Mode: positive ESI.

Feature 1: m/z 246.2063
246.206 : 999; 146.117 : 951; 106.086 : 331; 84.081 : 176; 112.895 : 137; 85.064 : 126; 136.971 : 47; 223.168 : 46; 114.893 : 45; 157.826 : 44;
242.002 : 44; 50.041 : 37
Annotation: Likely formula C13H27NO3 ([M+H]+, ion C13H28NO3+). Confidence 0.97. RT 80 s.
Candidates for C13H27NO3 [M+H]+, with the chance of each: 0.17 CC1(C)CC(O)CC(C)(C)N1CCOCCO (in silico) | 0.09 CC(C)(O)CON1C(C)(C)CC(O)CC1(C)C | 0.74 not listed
Annotated peaks: 84.081 = C5H10N+ | 85.064 = C5H9O+ | 106.086 = C4H12NO2+ | 146.117 = C7H16NO2+ | 246.206 = precursor

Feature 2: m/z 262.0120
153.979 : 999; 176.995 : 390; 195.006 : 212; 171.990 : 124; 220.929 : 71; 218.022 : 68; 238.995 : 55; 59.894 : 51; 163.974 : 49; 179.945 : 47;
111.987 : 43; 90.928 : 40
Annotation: Unknown. RT 89 s.

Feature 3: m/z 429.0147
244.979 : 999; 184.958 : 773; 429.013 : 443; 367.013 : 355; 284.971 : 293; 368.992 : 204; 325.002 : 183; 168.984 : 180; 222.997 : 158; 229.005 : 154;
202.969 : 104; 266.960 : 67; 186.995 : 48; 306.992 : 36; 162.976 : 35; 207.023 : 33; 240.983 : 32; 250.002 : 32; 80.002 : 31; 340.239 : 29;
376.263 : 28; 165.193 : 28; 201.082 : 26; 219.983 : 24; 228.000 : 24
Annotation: Unknown. RT 90 s.

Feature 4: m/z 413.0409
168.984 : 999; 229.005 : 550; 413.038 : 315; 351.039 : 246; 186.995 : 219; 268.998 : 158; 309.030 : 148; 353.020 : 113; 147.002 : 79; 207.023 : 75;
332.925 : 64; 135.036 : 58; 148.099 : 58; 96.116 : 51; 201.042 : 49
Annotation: No annotation. RT 92 s.

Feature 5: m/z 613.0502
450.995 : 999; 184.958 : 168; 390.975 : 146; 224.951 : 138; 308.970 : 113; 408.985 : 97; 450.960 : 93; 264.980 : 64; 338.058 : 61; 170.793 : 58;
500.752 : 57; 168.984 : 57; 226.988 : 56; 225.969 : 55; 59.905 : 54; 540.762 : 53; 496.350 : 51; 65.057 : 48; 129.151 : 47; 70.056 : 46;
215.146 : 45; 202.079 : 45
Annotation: Not annotated. RT 92 s.

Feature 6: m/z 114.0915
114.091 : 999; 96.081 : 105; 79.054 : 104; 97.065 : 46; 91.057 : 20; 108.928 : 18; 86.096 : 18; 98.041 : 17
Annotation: Ion formula C6H12NO+; adduct and structure open. Confidence 1.00. RT 118 s.
Annotated peaks: 79.054 = C6H7+ | 86.096 = C5H12N+ | 96.081 = C6H10N+ | 97.065 = C6H9O+ | 114.091 = precursor

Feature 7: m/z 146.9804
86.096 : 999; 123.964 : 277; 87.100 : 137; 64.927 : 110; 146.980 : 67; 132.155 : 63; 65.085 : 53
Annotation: Unknown. RT 138 s.

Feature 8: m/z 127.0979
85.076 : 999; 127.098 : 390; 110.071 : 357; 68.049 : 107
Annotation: Likely formula C5H10N4 ([M+H]+, ion C5H11N4+). Class: Organonitrogen compounds. Confidence 0.87. RT 156 s.
Candidates for C5H10N4 [M+H]+, with the chance of each: 0.49 2-(3-cyanopropyl)guanidine, N#CCCCN=C(N)N | 0.04 5,6-dihydro-1H-pyridazine-2-carboximidamide, N=C(N)N1C=CCCN1 | 0.47 not listed
Annotated peaks: 68.049 = C4H6N+ | 85.076 = C4H9N2+ | 110.071 = C5H8N3+ | 127.098 = precursor

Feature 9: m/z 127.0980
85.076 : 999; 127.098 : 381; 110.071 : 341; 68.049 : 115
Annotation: Likely formula C5H10N4 ([M+H]+, ion C5H11N4+). Class: Organonitrogen compounds. Confidence 0.87. RT 168 s.
Candidates for C5H10N4 [M+H]+, with the chance of each: 0.49 2-(3-cyanopropyl)guanidine, N#CCCCN=C(N)N | 0.04 5,6-dihydro-1H-pyridazine-2-carboximidamide, N=C(N)N1C=CCCN1 | 0.47 not listed
Annotated peaks: 68.049 = C4H6N+ | 85.076 = C4H9N2+ | 110.071 = C5H8N3+ | 127.098 = precursor

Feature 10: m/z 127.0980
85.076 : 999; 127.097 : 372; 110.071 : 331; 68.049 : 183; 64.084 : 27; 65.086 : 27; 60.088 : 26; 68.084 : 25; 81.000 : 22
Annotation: Likely formula C5H10N4 ([M+H]+, ion C5H11N4+). Confidence 0.87. RT 181 s.
Candidates for C5H10N4 [M+H]+, with the chance of each: 0.49 2-(3-cyanopropyl)guanidine, N#CCCCN=C(N)N | 0.04 5,6-dihydro-1H-pyridazine-2-carboximidamide, N=C(N)N1C=CCCN1 | 0.47 not listed
Annotated peaks: 68.049 = C4H6N+ | 85.076 = C4H9N2+ | 110.071 = C5H8N3+ | 127.097 = precursor

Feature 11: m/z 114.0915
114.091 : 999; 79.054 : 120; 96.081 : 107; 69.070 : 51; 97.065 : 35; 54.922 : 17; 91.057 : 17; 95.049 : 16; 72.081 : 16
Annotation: Ion formula C6H12NO+; adduct and structure open. Confidence 1.00. RT 186 s.
Annotated peaks: 69.070 = C5H9+ | 72.081 = C4H10N+ | 79.054 = C6H7+ | 96.081 = C6H10N+ | 97.065 = C6H9O+ | 114.091 = precursor

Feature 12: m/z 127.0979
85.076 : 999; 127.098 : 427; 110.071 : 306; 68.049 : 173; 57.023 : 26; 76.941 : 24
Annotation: Likely formula C5H10N4 ([M+H]+, ion C5H11N4+). Confidence 0.87. RT 186 s.
Candidates for C5H10N4 [M+H]+, with the chance of each: 0.49 2-(3-cyanopropyl)guanidine, N#CCCCN=C(N)N | 0.04 5,6-dihydro-1H-pyridazine-2-carboximidamide, N=C(N)N1C=CCCN1 | 0.47 not listed
Annotated peaks: 68.049 = C4H6N+ | 85.076 = C4H9N2+ | 110.071 = C5H8N3+ | 127.098 = precursor

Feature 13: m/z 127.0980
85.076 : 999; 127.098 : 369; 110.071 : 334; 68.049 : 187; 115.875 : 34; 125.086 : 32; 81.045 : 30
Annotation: Likely formula C5H10N4 ([M+H]+, ion C5H11N4+). Class: Organonitrogen compounds. Confidence 0.87. RT 202 s.
Candidates for C5H10N4 [M+H]+, with the chance of each: 0.49 2-(3-cyanopropyl)guanidine, N#CCCCN=C(N)N | 0.04 5,6-dihydro-1H-pyridazine-2-carboximidamide, N=C(N)N1C=CCCN1 | 0.47 not listed
Annotated peaks: 68.049 = C4H6N+ | 85.076 = C4H9N2+ | 110.071 = C5H8N3+ | 127.098 = precursor

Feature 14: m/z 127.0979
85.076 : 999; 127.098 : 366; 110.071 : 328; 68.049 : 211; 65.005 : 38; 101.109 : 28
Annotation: Likely formula C5H10N4 ([M+H]+, ion C5H11N4+). Confidence 0.87. RT 207 s.
Candidates for C5H10N4 [M+H]+, with the chance of each: 0.49 2-(3-cyanopropyl)guanidine, N#CCCCN=C(N)N | 0.04 5,6-dihydro-1H-pyridazine-2-carboximidamide, N=C(N)N1C=CCCN1 | 0.47 not listed
Annotated peaks: 68.049 = C4H6N+ | 85.076 = C4H9N2+ | 110.071 = C5H8N3+ | 127.098 = precursor

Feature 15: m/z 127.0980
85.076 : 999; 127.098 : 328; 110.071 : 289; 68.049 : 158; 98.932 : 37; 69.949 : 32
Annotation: Likely formula C5H10N4 ([M+H]+, ion C5H11N4+). Confidence 0.87. RT 212 s.
Candidates for C5H10N4 [M+H]+, with the chance of each: 0.49 2-(3-cyanopropyl)guanidine, N#CCCCN=C(N)N | 0.04 5,6-dihydro-1H-pyridazine-2-carboximidamide, N=C(N)N1C=CCCN1 | 0.47 not listed
Annotated peaks: 68.049 = C4H6N+ | 85.076 = C4H9N2+ | 110.071 = C5H8N3+ | 127.098 = precursor

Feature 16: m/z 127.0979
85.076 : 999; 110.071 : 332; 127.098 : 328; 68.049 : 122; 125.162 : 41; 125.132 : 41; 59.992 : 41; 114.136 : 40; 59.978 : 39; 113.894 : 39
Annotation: Likely formula C5H10N4 ([M+H]+, ion C5H11N4+). Class: Organonitrogen compounds. Confidence 0.86. RT 223 s.
Candidates for C5H10N4 [M+H]+, with the chance of each: 0.49 2-(3-cyanopropyl)guanidine, N#CCCCN=C(N)N | 0.04 5,6-dihydro-1H-pyridazine-2-carboximidamide, N=C(N)N1C=CCCN1 | 0.47 not listed
Annotated peaks: 68.049 = C4H6N+ | 85.076 = C4H9N2+ | 110.071 = C5H8N3+ | 127.098 = precursor

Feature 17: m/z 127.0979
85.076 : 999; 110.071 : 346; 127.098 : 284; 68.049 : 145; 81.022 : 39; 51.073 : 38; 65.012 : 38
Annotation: Likely formula C5H10N4 ([M+H]+, ion C5H11N4+). Class: Organonitrogen compounds. Confidence 0.87. RT 233 s.
Candidates for C5H10N4 [M+H]+, with the chance of each: 0.49 2-(3-cyanopropyl)guanidine, N#CCCCN=C(N)N | 0.04 5,6-dihydro-1H-pyridazine-2-carboximidamide, N=C(N)N1C=CCCN1 | 0.47 not listed
Annotated peaks: 68.049 = C4H6N+ | 85.076 = C4H9N2+ | 110.071 = C5H8N3+ | 127.098 = precursor

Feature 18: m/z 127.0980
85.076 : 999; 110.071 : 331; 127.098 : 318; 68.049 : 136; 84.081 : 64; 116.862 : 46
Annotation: Likely formula C5H10N4 ([M+H]+, ion C5H11N4+). Confidence 0.87. RT 239 s.
Candidates for C5H10N4 [M+H]+, with the chance of each: 0.49 2-(3-cyanopropyl)guanidine, N#CCCCN=C(N)N | 0.04 5,6-dihydro-1H-pyridazine-2-carboximidamide, N=C(N)N1C=CCCN1 | 0.47 not listed
Annotated peaks: 68.049 = C4H6N+ | 85.076 = C4H9N2+ | 110.071 = C5H8N3+ | 127.098 = precursor

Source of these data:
Acquired on: Thermo Fusion
Material: metabolite standards
Method: positive ion mode
Run type: standard
Title: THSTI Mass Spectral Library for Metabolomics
